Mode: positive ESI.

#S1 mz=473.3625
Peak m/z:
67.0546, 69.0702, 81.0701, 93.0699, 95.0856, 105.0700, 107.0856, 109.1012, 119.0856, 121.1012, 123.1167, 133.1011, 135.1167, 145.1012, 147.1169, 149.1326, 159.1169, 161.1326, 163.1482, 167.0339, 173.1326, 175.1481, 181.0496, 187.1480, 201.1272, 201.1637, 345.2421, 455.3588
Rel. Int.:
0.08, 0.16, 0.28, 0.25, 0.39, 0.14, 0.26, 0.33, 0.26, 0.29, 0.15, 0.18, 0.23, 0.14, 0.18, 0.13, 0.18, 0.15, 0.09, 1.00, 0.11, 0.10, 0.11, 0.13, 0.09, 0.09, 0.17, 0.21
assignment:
C5H7+, C5H9+, C6H9+, C7H9+, C7H11+, C8H9+, C8H11+, C8H13+, C9H11+, -, C9H15+, C10H13+, C10H15+, C11H13+, C11H15+, C11H17+, C12H15+, C12H17+, C12H19+, C8H7O4+, C13H17+, C13H19+, C9H9O4+, C14H19+, C14H17O+, C15H21+, C22H33O3+, -
Ion C30H49O4+, likely [M+H]+ of C30H48O4; structure open. RT = 342 s

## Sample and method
Source given for the study: environmental samples
Instrument: Q Exactive
Method: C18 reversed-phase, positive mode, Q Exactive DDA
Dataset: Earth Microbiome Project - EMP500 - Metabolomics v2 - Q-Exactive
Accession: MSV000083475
